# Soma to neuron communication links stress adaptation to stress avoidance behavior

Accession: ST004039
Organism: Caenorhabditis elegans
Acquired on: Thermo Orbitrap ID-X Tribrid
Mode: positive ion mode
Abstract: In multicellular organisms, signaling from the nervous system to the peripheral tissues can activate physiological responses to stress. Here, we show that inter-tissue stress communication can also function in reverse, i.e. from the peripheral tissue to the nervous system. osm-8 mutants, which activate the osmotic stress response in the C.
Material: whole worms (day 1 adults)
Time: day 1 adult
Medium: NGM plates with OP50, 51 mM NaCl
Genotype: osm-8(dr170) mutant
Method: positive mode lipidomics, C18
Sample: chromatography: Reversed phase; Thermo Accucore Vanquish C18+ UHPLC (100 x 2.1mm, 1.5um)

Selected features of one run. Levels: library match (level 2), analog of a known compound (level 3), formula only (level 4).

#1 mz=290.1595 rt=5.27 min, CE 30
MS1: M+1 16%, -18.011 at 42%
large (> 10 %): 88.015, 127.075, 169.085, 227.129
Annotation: Ion formula C13H24NO6+; adduct and structure open. Estimated probability 0.91.
Candidates for C13H23NO6 [M+H]+, with the chance of each: diethyl 2-[(2S)-4-methyl-1-nitropentan-2-yl]propanedioate, CCOC(=O)C(C(=O)OCC)C(CC(C)C)C[N+](=O)[O-], p=0.26; not listed, p=0.74
Assigned peaks: 169.085 C9H13O3+; 127.075 C7H11O2+

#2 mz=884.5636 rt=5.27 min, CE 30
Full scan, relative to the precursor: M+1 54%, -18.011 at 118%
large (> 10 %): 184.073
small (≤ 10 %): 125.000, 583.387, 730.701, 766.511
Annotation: Unknown.

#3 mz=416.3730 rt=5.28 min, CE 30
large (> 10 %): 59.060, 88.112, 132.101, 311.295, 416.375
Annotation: Ion formula C24H50NO4+; adduct and structure open. Estimated probability 0.92.
Assigned peaks: 416.375 C24H50NO4+ (precursor); 311.295 C20H39O2+; 132.101 C6H14NO2+; 88.112 C5H14N+

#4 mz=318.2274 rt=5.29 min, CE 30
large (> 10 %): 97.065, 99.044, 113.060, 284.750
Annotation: Ion formula C16H32NO5+; adduct and structure open. Estimated probability 0.95.
Assigned peaks: 113.060 C6H9O2+; 99.044 C5H7O2+; 97.065 C6H9O+

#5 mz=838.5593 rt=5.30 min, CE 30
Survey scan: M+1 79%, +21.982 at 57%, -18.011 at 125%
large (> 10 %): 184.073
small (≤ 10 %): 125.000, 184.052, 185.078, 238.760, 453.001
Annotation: Ion formula C46H81NO10P+; adduct and structure open. Likely class: Glycerophospholipids. Estimated probability 0.97.
Assigned peaks: 184.073 C5H15NO4P+

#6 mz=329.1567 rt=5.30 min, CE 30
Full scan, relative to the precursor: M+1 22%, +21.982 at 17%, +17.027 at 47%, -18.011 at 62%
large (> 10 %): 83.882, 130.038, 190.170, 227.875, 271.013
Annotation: Unassigned.

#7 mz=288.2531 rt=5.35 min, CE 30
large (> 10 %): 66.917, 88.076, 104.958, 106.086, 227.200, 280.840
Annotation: Lauryl diethanolamide, CCCCCCCCCCCC(=O)N(CCO)CCO or a close isomer (C16H33NO3, [M+H]+). Likely class: Fatty Acyls. Estimated probability 0.97.
Candidates for C16H33NO3 [M+H]+, with the chance of each: Lauryl diethanolamide, CCCCCCCCCCCC(=O)N(CCO)CCO, p=0.16; not listed, p=0.84
Assigned peaks: 227.200 C14H27O2+; 106.086 C4H12NO2+; 88.076 C4H10NO+

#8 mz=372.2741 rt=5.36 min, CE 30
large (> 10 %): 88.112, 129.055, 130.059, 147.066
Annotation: Ion formula C20H38NO5+; adduct and structure open. Estimated probability 0.96.
Assigned peaks: 147.066 C6H11O4+; 129.055 C6H9O3+; 88.112 C5H14N+

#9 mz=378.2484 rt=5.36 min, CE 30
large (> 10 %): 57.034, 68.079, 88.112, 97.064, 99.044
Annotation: Ion formula C18H36NO7+; adduct and structure open. Estimated probability 0.93.
Assigned peaks: 99.044 C5H7O2+; 97.064 C6H9O+; 88.112 C5H14N+; 57.034 C3H5O+

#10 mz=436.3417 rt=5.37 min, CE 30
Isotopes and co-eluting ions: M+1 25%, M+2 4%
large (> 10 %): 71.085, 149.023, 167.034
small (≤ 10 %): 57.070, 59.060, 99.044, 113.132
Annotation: Ion C26H46NO4+, likely [M+NH4]+ of C26H42O4; structure open. Likely class: Benzene and substituted derivatives. Estimated probability 0.97.
Assigned peaks: 167.034 C8H7O4+; 149.023 C8H5O3+; 71.085 C5H11+; 57.070 C4H9+

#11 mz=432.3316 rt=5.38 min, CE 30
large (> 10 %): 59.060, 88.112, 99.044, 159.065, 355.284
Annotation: Ion formula C23H46NO6+; adduct and structure open. Estimated probability 0.98.
Assigned peaks: 355.284 C21H39O4+; 159.065 C7H11O4+; 99.044 C5H7O2+

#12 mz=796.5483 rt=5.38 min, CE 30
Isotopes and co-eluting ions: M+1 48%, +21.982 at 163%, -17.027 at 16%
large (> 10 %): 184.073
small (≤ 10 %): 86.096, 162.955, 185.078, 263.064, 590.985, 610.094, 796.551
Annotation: Ion C44H79NO9P+, likely [M+H]+ of C44H78NO9P; structure open. Likely class: Glycerophospholipids. Estimated probability 0.95.
Assigned peaks: 796.551 C44H79NO9P+ (precursor); 184.073 C5H15NO4P+

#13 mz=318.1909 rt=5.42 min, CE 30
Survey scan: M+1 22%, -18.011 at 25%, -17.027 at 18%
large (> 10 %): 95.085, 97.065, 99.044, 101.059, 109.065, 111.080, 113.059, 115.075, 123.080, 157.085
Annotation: Ion formula C15H28NO6+; adduct and structure open. Estimated probability 0.94.
Assigned peaks: 157.085 C8H13O3+; 123.080 C8H11O+; 115.075 C6H11O2+; 113.059 C6H9O2+; 111.080 C7H11O+; 109.065 C7H9O+; 101.059 C5H9O2+; 99.044 C5H7O2+; 97.065 C6H9O+; 95.085 C7H11+

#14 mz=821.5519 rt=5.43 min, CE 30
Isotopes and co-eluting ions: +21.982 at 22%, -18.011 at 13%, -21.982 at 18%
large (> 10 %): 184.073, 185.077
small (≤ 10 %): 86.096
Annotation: Unassigned.

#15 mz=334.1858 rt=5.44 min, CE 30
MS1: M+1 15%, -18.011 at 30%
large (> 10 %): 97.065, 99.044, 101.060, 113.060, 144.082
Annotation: Ion formula C15H28NO7+; adduct and structure open. Estimated probability 0.90.
Assigned peaks: 113.060 C6H9O2+; 101.060 C5H9O2+; 99.044 C5H7O2+; 97.065 C6H9O+

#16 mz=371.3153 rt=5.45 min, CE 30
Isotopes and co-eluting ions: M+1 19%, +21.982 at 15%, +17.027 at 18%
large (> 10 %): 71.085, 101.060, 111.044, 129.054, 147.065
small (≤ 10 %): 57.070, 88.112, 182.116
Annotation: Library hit: Di(2-ethylhexyl) adipate; C22H42O4; [M+H]+; CCCCC(CC)COC(=O)CCCCC(=O)OCC(CC)CCCC. Class: Lipids and lipid-like molecules / Fatty Acyls.
Assigned peaks: 147.065 C6H11O4+; 129.054 C6H9O3+; 111.044 C6H7O2+; 101.060 C5H9O2+; 71.085 C5H11+; 57.070 C4H9+ (*CCCC)

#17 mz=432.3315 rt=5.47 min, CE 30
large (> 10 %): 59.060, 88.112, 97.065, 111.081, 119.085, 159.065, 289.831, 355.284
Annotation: Ion formula C23H46NO6+; adduct and structure open. Estimated probability 0.98.
Assigned peaks: 355.284 C21H39O4+; 159.065 C7H11O4+; 119.085 C9H11+; 111.081 C7H11O+; 97.065 C6H9O+

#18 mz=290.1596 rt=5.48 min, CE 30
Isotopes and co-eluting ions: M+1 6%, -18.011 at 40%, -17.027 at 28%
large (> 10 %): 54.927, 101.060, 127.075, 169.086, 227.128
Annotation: Ion formula C13H24NO6+; adduct and structure open. Estimated probability 0.93.
Assigned peaks: 227.128 C12H19O4+; 169.086 C9H13O3+; 127.075 C7H11O2+; 101.060 C5H9O2+

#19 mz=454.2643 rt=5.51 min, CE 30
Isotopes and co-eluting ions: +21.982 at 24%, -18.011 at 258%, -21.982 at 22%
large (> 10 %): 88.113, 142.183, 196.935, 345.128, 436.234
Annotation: Not annotated.

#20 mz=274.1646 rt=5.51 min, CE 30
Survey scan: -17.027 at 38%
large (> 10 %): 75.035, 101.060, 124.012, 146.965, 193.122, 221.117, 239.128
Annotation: Ion C13H24NO5+, likely [M+NH4]+ of C13H20O5; structure open. Estimated probability 0.90.
Assigned peaks: 239.128 C13H19O4+; 221.117 C13H17O3+; 193.122 C12H17O2+; 101.060 C5H9O2+

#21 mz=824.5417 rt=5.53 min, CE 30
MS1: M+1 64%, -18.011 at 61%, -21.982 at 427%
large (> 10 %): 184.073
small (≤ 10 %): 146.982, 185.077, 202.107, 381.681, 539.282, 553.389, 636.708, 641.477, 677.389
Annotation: Ion formula C45H79NO10P+; adduct and structure open. Estimated probability 1.00.
Assigned peaks: 641.477 C40H65O6+; 553.389 C35H53O5+; 184.073 C5H15NO4P+

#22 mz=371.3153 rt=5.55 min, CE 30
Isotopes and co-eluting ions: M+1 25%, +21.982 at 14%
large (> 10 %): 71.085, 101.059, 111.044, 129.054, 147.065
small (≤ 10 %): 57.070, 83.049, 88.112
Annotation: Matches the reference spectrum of Di(2-ethylhexyl) adipate. Formula C22H42O4, ion [M+H]+, structure CCCCC(CC)COC(=O)CCCCC(=O)OCC(CC)CCCC. Compound class: Lipids and lipid-like molecules / Fatty Acyls.
Assigned peaks: 147.065 C6H11O4+; 129.054 C6H9O3+; 111.044 C6H7O2+; 101.059 C5H9O2+; 83.049 C5H7O+; 71.085 C5H11+; 57.070 C4H9+ (*CCCC)

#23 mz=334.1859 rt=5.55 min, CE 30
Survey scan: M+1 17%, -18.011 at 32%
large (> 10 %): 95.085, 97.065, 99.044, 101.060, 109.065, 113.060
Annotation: Ion formula C15H28NO7+; adduct and structure open. Estimated probability 0.97.
Assigned peaks: 113.060 C6H9O2+; 109.065 C7H9O+; 101.060 C5H9O2+; 99.044 C5H7O2+; 97.065 C6H9O+; 95.085 C7H11+

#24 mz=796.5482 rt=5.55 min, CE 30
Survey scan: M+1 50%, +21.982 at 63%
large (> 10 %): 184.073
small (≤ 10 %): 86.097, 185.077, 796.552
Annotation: Ion C44H79NO9P+, likely [M+H]+ of C44H78NO9P; structure open. Likely class: Glycerophospholipids. Estimated probability 0.96.
Assigned peaks: 796.552 C44H79NO9P+ (precursor); 184.073 C5H15NO4P+

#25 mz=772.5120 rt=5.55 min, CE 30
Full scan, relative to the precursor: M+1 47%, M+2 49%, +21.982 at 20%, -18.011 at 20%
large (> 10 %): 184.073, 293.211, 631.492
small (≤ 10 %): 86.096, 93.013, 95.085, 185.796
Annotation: Ion formula C41H75NO10P+; adduct and structure open. Likely class: Glycerophospholipids. Estimated probability 0.99.
Assigned peaks: 631.492 C39H67O6+; 293.211 C18H29O3+; 184.073 C5H15NO4P+; 95.085 C7H11+; 86.096 C5H12N+

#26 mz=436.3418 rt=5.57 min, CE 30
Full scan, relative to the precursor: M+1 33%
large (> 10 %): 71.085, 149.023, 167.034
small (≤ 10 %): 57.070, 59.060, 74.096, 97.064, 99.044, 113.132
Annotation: Ion C26H46NO4+, likely [M+NH4]+ of C26H42O4; structure open. Likely class: Benzene and substituted derivatives. Estimated probability 0.97.
Assigned peaks: 167.034 C8H7O4+; 149.023 C8H5O3+; 71.085 C5H11+; 57.070 C4H9+

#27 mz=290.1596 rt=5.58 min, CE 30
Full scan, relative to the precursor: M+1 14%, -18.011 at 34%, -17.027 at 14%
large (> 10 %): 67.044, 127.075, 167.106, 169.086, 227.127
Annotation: Ion formula C13H24NO6+; adduct and structure open. Estimated probability 0.93.
Candidates for C13H23NO6 [M+H]+, with the chance of each: diethyl 2-[(2S)-4-methyl-1-nitropentan-2-yl]propanedioate, CCOC(=O)C(C(=O)OCC)C(CC(C)C)C[N+](=O)[O-], p=0.26; not listed, p=0.74
Assigned peaks: 227.127 C12H19O4+; 169.086 C9H13O3+; 167.106 C10H15O2+; 127.075 C7H11O2+

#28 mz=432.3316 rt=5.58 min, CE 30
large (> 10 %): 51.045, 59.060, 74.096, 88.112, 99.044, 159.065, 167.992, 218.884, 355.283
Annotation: Ion formula C23H46NO6+; adduct and structure open. Estimated probability 0.98.
Assigned peaks: 355.283 C21H39O4+; 159.065 C7H11O4+; 99.044 C5H7O2+

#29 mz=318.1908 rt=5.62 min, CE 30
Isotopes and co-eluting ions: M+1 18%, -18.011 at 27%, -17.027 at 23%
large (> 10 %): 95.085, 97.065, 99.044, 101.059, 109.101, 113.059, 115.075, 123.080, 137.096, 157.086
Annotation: Ion formula C15H28NO6+; adduct and structure open. Estimated probability 0.94.
Assigned peaks: 157.086 C8H13O3+; 137.096 C9H13O+; 123.080 C8H11O+; 115.075 C6H11O2+; 113.059 C6H9O2+; 109.101 C8H13+; 101.059 C5H9O2+; 99.044 C5H7O2+; 97.065 C6H9O+; 95.085 C7H11+

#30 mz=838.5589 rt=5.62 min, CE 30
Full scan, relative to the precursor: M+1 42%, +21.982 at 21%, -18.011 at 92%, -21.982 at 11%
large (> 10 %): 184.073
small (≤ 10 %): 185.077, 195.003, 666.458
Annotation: Ion formula C46H81NO10P+; adduct and structure open. Likely class: Glycerophospholipids. Estimated probability 0.97.
Assigned peaks: 184.073 C5H15NO4P+
